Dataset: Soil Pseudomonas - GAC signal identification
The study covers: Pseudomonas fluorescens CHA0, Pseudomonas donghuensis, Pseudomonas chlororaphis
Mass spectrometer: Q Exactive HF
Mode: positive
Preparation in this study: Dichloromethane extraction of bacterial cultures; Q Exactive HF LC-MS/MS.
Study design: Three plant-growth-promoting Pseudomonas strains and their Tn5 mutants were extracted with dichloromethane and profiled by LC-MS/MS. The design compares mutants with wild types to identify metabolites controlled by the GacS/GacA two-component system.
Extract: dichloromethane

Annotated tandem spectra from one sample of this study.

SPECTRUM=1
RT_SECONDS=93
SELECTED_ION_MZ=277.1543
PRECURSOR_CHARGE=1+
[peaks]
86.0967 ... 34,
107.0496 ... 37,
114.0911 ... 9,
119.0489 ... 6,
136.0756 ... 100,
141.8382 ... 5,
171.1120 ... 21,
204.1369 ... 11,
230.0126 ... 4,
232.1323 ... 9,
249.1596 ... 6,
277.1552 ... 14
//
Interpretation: Putatively Cyclo(Tyr-Leu) (C15H20N2O3, [M+H]+): CC(C)CC1NC(=O)C(Cc2ccc(O)cc2)NC1=O A positional isomer or stereoisomer could give the same spectrum. Belongs to Carboxylic acids and derivatives.
Peaks:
  86.0967 = C5H12N+
  107.0496 = C7H7O+
  136.0756 = C8H10NO+
  277.1552 = C15H21N2O3+ (precursor)

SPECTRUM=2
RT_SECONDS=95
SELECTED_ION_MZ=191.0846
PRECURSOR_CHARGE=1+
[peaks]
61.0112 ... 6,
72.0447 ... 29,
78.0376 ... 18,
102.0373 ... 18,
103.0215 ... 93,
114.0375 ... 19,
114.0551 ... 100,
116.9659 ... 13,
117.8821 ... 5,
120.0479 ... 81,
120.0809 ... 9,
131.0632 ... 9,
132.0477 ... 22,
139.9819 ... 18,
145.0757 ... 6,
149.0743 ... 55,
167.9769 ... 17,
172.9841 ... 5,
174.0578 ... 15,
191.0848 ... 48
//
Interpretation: Likely formula C7H14N2O2S ([M+H]+, ion C7H15N2O2S+). Likely class: Carboxylic acids and derivatives.
Peaks:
  61.0112 = C2H5S+
  72.0447 = C3H6NO+
  78.0376 = C2H8NS+
  102.0373 = C4H8NS+ loss of C3H7NO2
  103.0215 = C4H7OS+ loss of C3H8N2O
  114.0375 = C5H8NS+ loss of C2H7NO2
  114.0551 = C5H8NO2+ loss of C2H7NS
  120.0479 = C4H10NOS+ loss of C3H5NO
  131.0632 = C5H11N2S+ loss of C2H4O2
  132.0477 = C5H10NOS+ loss of C2H5NO
  149.0743 = C5H13N2OS+ loss of C2H2O
  174.0578 = C7H12NO2S+ loss of NH3
  191.0848 = C7H15N2O2S+ (precursor)
Ranked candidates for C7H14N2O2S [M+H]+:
  0.38 S-[2-(3-aminopropanoylamino)ethyl] ethanethioate, CC(=O)SCCNC(=O)CCN
  0.04 CC(=O)NCCC(=O)SCCN (in silico)
  0.58 something else

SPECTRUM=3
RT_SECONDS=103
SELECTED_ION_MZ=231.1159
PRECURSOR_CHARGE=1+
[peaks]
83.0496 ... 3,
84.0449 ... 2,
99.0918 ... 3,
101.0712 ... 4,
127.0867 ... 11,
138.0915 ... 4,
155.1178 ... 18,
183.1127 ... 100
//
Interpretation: The ion is C10H19N2O2S+. Likely class: Carboximidic acids and derivatives.
Peaks:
  127.0867 = C6H11N2O+
  138.0915 = C8H12NO+ loss of C2H7NOS
  155.1178 = C8H15N2O+ loss of C2H4OS
  183.1127 = C9H15N2O2+ loss of CH4S

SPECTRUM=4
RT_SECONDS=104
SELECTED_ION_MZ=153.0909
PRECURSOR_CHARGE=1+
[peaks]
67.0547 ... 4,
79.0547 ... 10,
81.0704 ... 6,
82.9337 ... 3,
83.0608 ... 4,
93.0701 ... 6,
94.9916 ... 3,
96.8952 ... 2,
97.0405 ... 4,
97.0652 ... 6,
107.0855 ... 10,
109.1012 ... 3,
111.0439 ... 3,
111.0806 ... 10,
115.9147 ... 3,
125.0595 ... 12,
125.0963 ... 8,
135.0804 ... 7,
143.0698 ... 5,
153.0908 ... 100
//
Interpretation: The ion is C9H13O2+.
Peaks:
  67.0547 = C5H7+ loss of C4H6O2
  79.0547 = C6H7+ loss of C3H6O2
  81.0704 = C6H9+ loss of C3H4O2
  93.0701 = C7H9+ loss of C2H4O2
  97.0652 = C6H9O+ loss of C3H4O
  107.0855 = C8H11+ loss of CH2O2
  109.1012 = C8H13+ loss of CO2
  111.0439 = C6H7O2+ loss of C3H6
  111.0806 = C7H11O+ loss of C2H2O
  125.0595 = C7H9O2+ loss of C2H4
  125.0963 = C8H13O+ loss of CO
  135.0804 = C9H11O+ loss of H2O
  153.0908 = C9H13O2+ (precursor)

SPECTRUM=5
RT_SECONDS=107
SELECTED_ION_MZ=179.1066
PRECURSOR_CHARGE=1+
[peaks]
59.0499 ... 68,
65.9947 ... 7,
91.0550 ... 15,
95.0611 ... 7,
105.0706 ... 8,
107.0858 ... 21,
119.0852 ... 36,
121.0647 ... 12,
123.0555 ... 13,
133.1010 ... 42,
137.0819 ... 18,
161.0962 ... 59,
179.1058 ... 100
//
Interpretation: The ion is C11H15O2+. May be an in-source fragment.
Peaks:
  59.0499 = C3H7O+
  91.0550 = C7H7+ loss of C4H8O2
  105.0706 = C8H9+ loss of C3H6O2
  107.0858 = C8H11+ loss of C3H4O2
  119.0852 = C9H11+ loss of C2H4O2
  121.0647 = C8H9O+ loss of C3H6O
  133.1010 = C10H13+ loss of CH2O2
  161.0962 = C11H13O+ loss of H2O
  179.1058 = C11H15O2+ (precursor)

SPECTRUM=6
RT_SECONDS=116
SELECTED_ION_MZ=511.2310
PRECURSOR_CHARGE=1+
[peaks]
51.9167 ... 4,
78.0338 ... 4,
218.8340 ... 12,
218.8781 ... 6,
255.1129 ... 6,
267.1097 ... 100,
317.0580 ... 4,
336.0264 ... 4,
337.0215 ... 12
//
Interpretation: The ion is C28H32N4NaO4+. Another ion of the same compound would help confirm this.
Peaks:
  255.1129 = C15H15N2O2+

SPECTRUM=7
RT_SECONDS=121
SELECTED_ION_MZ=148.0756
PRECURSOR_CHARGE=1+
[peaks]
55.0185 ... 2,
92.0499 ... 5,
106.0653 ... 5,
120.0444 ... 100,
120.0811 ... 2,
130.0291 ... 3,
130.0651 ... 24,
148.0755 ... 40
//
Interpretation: The ion is C9H10NO+.
Peaks:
  92.0499 = C6H6N+ loss of C3H4O
  106.0653 = C7H8N+ loss of C2H2O
  120.0444 = C7H6NO+ loss of C2H4
  130.0651 = C9H8N+ loss of H2O
  148.0755 = C9H10NO+ (precursor)
Ranked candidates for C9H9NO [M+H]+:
  0.19 1-(2-aminophenyl)prop-2-en-1-one, C=CC(=O)c1ccccc1N
  0.81 something else

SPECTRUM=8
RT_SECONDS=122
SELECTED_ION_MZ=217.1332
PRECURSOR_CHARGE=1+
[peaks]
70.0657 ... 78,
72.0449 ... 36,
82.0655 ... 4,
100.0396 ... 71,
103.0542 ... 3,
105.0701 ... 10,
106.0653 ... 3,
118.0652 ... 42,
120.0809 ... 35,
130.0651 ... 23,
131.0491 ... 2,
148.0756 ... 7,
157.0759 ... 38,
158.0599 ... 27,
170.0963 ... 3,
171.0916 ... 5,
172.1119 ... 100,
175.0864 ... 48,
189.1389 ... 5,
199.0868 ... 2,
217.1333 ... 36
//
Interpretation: The ion is C13H17N2O+.
Peaks:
  70.0657 = C4H8N+
  72.0449 = C3H6NO+
  82.0655 = C5H8N+
  105.0701 = C8H9+
  118.0652 = C8H8N+ loss of C5H9NO
  120.0809 = C8H10N+ loss of C5H7NO
  130.0651 = C9H8N+ loss of C4H9NO
  148.0756 = C9H10NO+ loss of C4H7N
  157.0759 = C10H9N2+ loss of C3H8O
  158.0599 = C10H8NO+ loss of C3H9N
  171.0916 = C11H11N2+ loss of C2H6O
  172.1119 = C12H14N+ loss of CH3NO
  175.0864 = C10H11N2O+ loss of C3H6
  189.1389 = C12H17N2+ loss of CO
  217.1333 = C13H17N2O+ (precursor)

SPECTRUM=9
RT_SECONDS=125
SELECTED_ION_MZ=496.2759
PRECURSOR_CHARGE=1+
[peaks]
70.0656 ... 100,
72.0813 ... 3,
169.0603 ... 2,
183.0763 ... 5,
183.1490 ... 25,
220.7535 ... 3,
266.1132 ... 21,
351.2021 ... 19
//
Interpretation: Likely formula C23H37N5O7 ([M+H]+, ion C23H38N5O7+). Likely class: Polypeptides.
Peaks:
  70.0656 = C4H8N+
  183.0763 = C8H11N2O3+
  183.1490 = C10H19N2O+
  266.1132 = C12H16N3O4+
  351.2021 = C17H27N4O4+
Ranked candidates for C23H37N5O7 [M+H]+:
  0.08 CCC(C)C(NC(=O)C1CCCN1C(=O)CNC(=O)C1CCC(=O)N1)C(=O)NC(C(=O)O)C(C)C (in silico)
  0.06 CC(C)CC(NC(=O)C1CCCN1C(=O)CNC(=O)C1CCC(=O)N1)C(=O)NC(C(=O)O)C(C)C (in silico)
  0.86 something else

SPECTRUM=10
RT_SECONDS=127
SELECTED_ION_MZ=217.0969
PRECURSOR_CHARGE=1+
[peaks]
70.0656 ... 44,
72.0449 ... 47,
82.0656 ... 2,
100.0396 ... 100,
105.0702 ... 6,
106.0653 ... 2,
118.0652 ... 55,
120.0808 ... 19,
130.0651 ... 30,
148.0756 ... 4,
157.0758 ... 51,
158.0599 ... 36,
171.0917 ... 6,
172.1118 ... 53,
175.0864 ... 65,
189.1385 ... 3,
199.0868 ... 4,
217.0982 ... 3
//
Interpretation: The ion is C12H13N2O2+.
Peaks:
  70.0656 = C4H8N+
  72.0449 = C3H6NO+
  100.0396 = C4H6NO2+
  105.0702 = C8H9+
  118.0652 = C8H8N+ loss of C4H5NO2
  120.0808 = C8H10N+ loss of C4H3NO2
  130.0651 = C9H8N+ loss of C3H5NO2
  157.0758 = C10H9N2+ loss of C2H4O2
  158.0599 = C10H8NO+ loss of C2H5NO
  171.0917 = C11H11N2+ loss of CH2O2
  175.0864 = C10H11N2O+ loss of C2H2O
  199.0868 = C12H11N2O+ loss of H2O
  217.0982 = C12H13N2O2+ (precursor)

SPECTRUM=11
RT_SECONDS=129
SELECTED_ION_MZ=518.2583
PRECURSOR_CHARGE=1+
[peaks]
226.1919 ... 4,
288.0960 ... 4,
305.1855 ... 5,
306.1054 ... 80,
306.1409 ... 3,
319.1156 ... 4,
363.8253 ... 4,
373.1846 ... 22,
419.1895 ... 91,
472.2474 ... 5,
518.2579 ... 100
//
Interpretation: Likely formula C23H37N5O7 ([M+Na]+, ion C23H37N5NaO7+). Likely class: Polypeptides.
Peaks:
  226.1919 = C12H24N3O+
  288.0960 = C12H15N3NaO4+
  305.1855 = C17H25N2O3+
  319.1156 = C15H20NaO6+
  373.1846 = C17H26N4NaO4+
  419.1895 = C18H28N4NaO6+ loss of C5H9NO
  518.2579 = C23H37N5NaO7+ (precursor)
Ranked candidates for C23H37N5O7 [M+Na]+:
  0.15 CCC(C)C(NC(=O)C1CCCN1C(=O)CNC(=O)C1CCC(=O)N1)C(=O)NC(C(=O)O)C(C)C (in silico)
  0.07 CC(C)CC(NC(=O)C1CCCN1C(=O)CNC(=O)C1CCC(=O)N1)C(=O)NC(C(=O)O)C(C)C (in silico)
  0.78 something else

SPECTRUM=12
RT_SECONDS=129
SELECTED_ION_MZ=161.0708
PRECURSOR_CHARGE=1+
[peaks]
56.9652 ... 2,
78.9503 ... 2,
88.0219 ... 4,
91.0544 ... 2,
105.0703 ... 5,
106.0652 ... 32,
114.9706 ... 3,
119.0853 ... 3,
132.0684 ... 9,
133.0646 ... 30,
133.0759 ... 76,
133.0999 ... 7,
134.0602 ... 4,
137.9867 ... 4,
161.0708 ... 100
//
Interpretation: Likely formula C9H8N2O ([M+H]+, ion C9H9N2O+).
Peaks:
  105.0703 = C8H9+ loss of CN2O
  106.0652 = C7H8N+ loss of C2HNO
  132.0684 = C8H8N2+•
  133.0759 = C8H9N2+ loss of CO
  134.0602 = C8H8NO+ loss of HCN
  161.0708 = C9H9N2O+ (precursor)
Ranked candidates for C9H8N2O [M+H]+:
  0.19 N-(1H-indol-3-yl)formamide, O=CNc1c[nH]c2ccccc12
  0.04 4-(1,3-oxazol-5-yl)aniline, Nc1ccc(-c2cnco2)cc1
  0.77 something else

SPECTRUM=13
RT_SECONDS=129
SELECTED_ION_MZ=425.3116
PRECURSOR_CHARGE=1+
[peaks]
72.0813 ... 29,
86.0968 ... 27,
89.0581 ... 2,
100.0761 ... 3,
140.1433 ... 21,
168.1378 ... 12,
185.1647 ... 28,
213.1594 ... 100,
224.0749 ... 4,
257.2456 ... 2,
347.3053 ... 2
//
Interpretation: The ion is C22H41N4O4+. Likely class: Carboxylic acids and derivatives.
Peaks:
  72.0813 = C4H10N+
  86.0968 = C5H12N+
  140.1433 = C9H18N+
  168.1378 = C10H18NO+
  185.1647 = C10H21N2O+
  213.1594 = C11H21N2O2+

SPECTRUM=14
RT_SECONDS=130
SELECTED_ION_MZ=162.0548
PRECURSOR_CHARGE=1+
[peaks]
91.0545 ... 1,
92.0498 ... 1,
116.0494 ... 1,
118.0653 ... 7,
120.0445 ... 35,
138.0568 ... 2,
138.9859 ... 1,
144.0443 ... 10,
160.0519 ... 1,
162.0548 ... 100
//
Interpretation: The ion is C9H8NO2+.
Peaks:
  118.0653 = C8H8N+ loss of CO2
  120.0445 = C7H6NO+ loss of C2H2O
  144.0443 = C9H6NO+ loss of H2O

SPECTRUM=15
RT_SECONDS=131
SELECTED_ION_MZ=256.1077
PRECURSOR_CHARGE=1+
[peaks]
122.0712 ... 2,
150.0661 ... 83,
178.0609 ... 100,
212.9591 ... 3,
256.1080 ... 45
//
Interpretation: Likely formula C14H13N3O2 ([M+H]+, ion C14H14N3O2+).
Peaks:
  150.0661 = C7H8N3O+
  178.0609 = C8H8N3O2+ loss of C6H6
  256.1080 = C14H14N3O2+ (precursor)

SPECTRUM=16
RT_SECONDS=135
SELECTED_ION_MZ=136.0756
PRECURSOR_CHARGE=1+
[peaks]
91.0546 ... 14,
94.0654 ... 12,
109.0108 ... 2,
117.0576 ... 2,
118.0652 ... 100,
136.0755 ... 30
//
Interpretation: The ion is C8H10NO+.
Peaks:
  91.0546 = C7H7+ loss of CH3NO
  94.0654 = C6H8N+ loss of C2H2O
  118.0652 = C8H8N+ loss of H2O
  136.0755 = C8H10NO+ (precursor)

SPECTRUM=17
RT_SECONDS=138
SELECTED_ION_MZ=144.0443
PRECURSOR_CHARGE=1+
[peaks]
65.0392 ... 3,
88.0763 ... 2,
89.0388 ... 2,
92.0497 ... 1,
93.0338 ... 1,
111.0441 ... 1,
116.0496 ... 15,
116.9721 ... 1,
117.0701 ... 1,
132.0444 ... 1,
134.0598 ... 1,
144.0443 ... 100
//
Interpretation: The ion is C9H6NO+.
Peaks:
  89.0388 = C7H5+ loss of C2HNO
  116.0496 = C8H6N+ loss of CO
  144.0443 = C9H6NO+ (precursor)

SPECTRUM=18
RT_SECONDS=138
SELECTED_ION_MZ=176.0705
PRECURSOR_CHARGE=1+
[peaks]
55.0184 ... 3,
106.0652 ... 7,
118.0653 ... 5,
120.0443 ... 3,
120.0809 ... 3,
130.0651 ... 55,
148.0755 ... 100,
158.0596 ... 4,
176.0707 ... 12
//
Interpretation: The ion is C10H10NO2+. Another ion of the same compound would help confirm this.
Peaks:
  106.0652 = C7H8N+ loss of C3H2O2
  118.0653 = C8H8N+ loss of C2H2O2
  130.0651 = C9H8N+ loss of CH2O2
  148.0755 = C9H10NO+ loss of CO
  176.0707 = C10H10NO2+ (precursor)

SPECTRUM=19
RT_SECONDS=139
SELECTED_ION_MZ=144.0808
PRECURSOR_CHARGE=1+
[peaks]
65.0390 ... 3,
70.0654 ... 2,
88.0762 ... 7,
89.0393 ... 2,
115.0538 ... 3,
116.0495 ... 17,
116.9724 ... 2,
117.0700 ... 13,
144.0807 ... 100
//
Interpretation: The ion is C10H10N+.
Peaks:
  65.0390 = C5H5+ loss of C5H5N
  89.0393 = C7H5+ loss of C3H5N
  115.0538 = C9H7+ loss of CH3N
  116.0495 = C8H6N+ loss of C2H4
  117.0700 = C9H9+ loss of HCN
  144.0807 = C10H10N+ (precursor)

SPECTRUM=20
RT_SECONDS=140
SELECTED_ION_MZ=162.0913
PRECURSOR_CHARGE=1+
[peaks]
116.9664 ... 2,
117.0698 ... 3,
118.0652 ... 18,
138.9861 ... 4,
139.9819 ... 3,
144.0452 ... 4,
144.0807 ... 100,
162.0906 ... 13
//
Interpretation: Likely formula C10H11NO ([M+H]+, ion C10H12NO+). Likely class: Indoles and derivatives.
Peaks:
  118.0652 = C8H8N+ loss of C2H4O
  144.0807 = C10H10N+ loss of H2O
  162.0906 = C10H12NO+ (precursor)

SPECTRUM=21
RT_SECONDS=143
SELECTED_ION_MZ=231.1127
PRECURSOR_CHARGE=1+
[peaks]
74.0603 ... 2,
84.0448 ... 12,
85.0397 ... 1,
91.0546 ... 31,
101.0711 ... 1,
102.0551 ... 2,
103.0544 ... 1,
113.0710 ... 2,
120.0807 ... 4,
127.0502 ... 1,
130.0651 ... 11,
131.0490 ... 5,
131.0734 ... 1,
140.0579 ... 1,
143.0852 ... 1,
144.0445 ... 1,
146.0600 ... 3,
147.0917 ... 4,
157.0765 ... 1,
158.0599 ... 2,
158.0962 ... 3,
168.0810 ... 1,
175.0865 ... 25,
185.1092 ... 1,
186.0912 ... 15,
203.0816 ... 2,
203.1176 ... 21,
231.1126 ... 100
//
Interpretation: The ion is C13H15N2O2+.
Peaks:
  74.0603 = C3H8NO+
  84.0448 = C4H6NO+
  91.0546 = C7H7+
  102.0551 = C4H8NO2+
  113.0710 = C5H9N2O+
  120.0807 = C8H10N+
  130.0651 = C9H8N+
  131.0490 = C9H7O+
  143.0852 = C11H11+ loss of C2H4N2O2
  146.0600 = C9H8NO+ loss of C4H7NO
  147.0917 = C9H11N2+ loss of C4H4O2
  158.0599 = C10H8NO+ loss of C3H7NO
  158.0962 = C11H12N+ loss of C2H3NO2
  175.0865 = C10H11N2O+ loss of C3H4O
  186.0912 = C12H12NO+ loss of CH3NO
  203.0816 = C11H11N2O2+ loss of C2H4
  203.1176 = C12H15N2O+ loss of CO
  231.1126 = C13H15N2O2+ (precursor)

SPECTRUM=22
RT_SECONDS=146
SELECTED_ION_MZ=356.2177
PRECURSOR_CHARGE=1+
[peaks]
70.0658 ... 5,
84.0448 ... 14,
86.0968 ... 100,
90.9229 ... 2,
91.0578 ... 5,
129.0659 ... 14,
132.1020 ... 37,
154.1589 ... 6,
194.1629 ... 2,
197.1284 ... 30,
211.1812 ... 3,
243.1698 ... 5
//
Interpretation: The ion is C17H30N3O5+.
Peaks:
  70.0658 = C4H8N+
  84.0448 = C4H6NO+
  86.0968 = C5H12N+
  129.0659 = C5H9N2O2+
  132.1020 = C6H14NO2+
  154.1589 = C10H20N+
  197.1284 = C10H17N2O2+
  243.1698 = C12H23N2O3+
